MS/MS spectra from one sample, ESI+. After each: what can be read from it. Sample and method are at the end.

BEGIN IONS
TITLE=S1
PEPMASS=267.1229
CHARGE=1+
109.065 22 C7H9O+
119.086 18 C9H11+
121.101 17
123.081 22
147.081 32 C10H11O+
165.091 66 C10H13O2+
169.086 100 C9H13O3+ loss of C5H6O2
175.075 45 C11H11O2+ loss of C3H8O3
189.091 26 C12H13O2+ loss of C2H6O3
193.086 26 C11H13O3+ loss of C3H6O2
207.102 59 C12H15O3+ loss of C2H4O2
221.117 18 C13H17O3+ loss of CH2O2
235.097 83 C13H15O4+ loss of CH4O
267.123 99 C14H19O5+ precursor
END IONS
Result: Composition C14H19O5+; not identified further. RT 7.0 min.

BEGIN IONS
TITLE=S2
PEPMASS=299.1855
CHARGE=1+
107.086 37 C8H11+
109.101 90 C8H13+
125.096 45 C8H13O+
135.081 40 C9H11O+
137.096 88 C9H13O+
155.107 43 C9H15O2+
193.159 39 C13H21O+
217.159 35 C15H21O+ loss of CH6O4
235.170 68 C15H23O2+ loss of CH2O2 + H2O
245.154 100 C16H21O2+ loss of 3 H2O
253.180 56 C15H25O3+ loss of CH2O2
261.110 34
263.164 49 C16H23O3+ loss of 2 H2O
281.175 60 C16H25O4+ loss of H2O
END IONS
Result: Composition C16H27O5+; not identified further. RT 7.0 min.

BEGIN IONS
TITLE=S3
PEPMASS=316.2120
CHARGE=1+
97.065 25 C6H9O+
109.101 54 C8H13+
125.096 29 C8H13O+
135.081 29 C9H11O+
137.096 49 C9H13O+
155.107 35 C9H15O2+
193.159 33 C13H21O+
217.159 25 C15H21O+ loss of CH9NO4
235.169 57 C15H23O2+ loss of CH7NO3
245.154 85 C16H21O2+ loss of H9NO3
253.180 66 C15H25O3+ loss of CH5NO2
263.164 63 C16H23O3+ loss of 2 H2O + NH3
281.175 100 C16H25O4+ loss of H2O + NH3
299.185 79 C16H27O5+ loss of NH3
END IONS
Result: Composition C16H30NO5+; not identified further. RT 7.1 min.

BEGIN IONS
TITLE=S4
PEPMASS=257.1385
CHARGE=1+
93.070 8 C7H9+
133.101 21
137.060 30 C8H9O2+
147.081 10 C10H11O+
151.112 10 C10H15O+
153.055 15 C8H9O3+
161.096 11 C11H13O+ loss of C2H8O4
165.055 83
179.107 33 C11H15O2+ loss of C2H6O3
183.065 10 C9H11O4+ loss of C4H10O
207.102 100 C12H15O3+ loss of CH6O2
211.133 9 C12H19O3+ loss of CH2O2
225.112 15 C12H17O4+ loss of CH4O
239.128 13 C13H19O4+ loss of H2O
END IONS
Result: Ion C13H21O5+, likely [M+H]+ of C13H20O5; structure open. RT 7.1 min.

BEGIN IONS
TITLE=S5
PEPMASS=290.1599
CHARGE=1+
93.070 8 C7H9+
109.065 25 C7H9O+
111.081 12 C7H11O+
125.096 6 C8H13O+
127.075 12 C7H11O2+
135.080 6 C9H11O+
153.091 14 C9H13O2+
155.070 100 C8H11O3+
163.076 18 C10H11O2+
171.102 10 C9H15O3+
195.102 9 C11H15O3+ loss of C2H9NO3
213.112 17 C11H17O4+ loss of C2H7NO2
267.091 10
285.101 5
END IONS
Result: Ion C13H24NO6+, likely [M+NH4]+ of C13H20O6; structure open. RT 7.1 min.

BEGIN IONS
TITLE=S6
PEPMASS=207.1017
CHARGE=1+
91.054 16 C7H7+
105.070 22 C8H9+
119.086 32 C9H11+ loss of C3H4O3
133.101 35
137.060 25 C8H9O2+ loss of C4H6O
143.086 14 C11H11+ loss of CH2O2 + H2O
147.081 64 C10H11O+ loss of C2H4O2
147.117 18
161.096 28 C11H13O+ loss of CH2O2
165.055 54 C9H9O3+ loss of C3H6
165.091 23 C10H13O2+ loss of C2H2O
179.107 14 C11H15O2+ loss of CO
189.091 15 C12H13O2+ loss of H2O
207.102 100 C12H15O3+ precursor
END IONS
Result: Composition C12H15O3+; not identified further. Possibly formed in the source. RT 7.1 min.

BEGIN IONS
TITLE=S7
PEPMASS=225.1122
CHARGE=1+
91.054 20 C7H7+
93.070 22 C7H9+
105.070 23 C8H9+
109.065 18 C7H9O+
119.086 18 C9H11+
133.101 71
137.060 52 C8H9O2+ loss of C4H8O2
147.117 46 C11H15+ loss of CH2O4
151.112 61 C10H15O+ loss of C2H2O3
165.055 100 C9H9O3+ loss of C3H8O
165.091 18 C10H13O2+ loss of C2H4O2
179.107 27 C11H15O2+ loss of CH2O2
183.065 16 C9H11O4+ loss of C3H6
207.102 61 C12H15O3+ loss of H2O
END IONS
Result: Composition C12H17O4+; not identified further. RT 7.1 min.

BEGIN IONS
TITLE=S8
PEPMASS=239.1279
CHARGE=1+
105.034 22 C7H5O+
105.070 21 C8H9+
119.086 59 C9H11+
133.101 40
143.086 24
147.081 100 C10H11O+ loss of C3H8O3
161.096 84 C11H13O+ loss of C2H6O3
163.076 23 C10H11O2+ loss of C3H8O2
165.055 22 C9H9O3+ loss of C4H10O
165.091 31 C10H13O2+ loss of C3H6O2
179.107 39 C11H15O2+ loss of C2H4O2
189.091 44 C12H13O2+ loss of CH6O2
207.102 58 C12H15O3+ loss of CH4O
221.117 25 C13H17O3+ loss of H2O
END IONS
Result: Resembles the [M+H]+ spectrum of Methyl jasmonate (CCC=CCC1C(=O)CCC1CC(=O)OC, m/z 225.1485); the precursor differs by +O -H2. Ion C13H19O4+, neutral C13H18O4. The scaffold is a hypothesis. RT 7.0 min.

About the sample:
Sample origin: Pseudo-nitzschia cuspidata
Instrument: Q Exactive
Method: Q Exactive
Treatment: jasmonic acid
Dataset: 220420 PcuspJA EnvMetabOrbi
Accession: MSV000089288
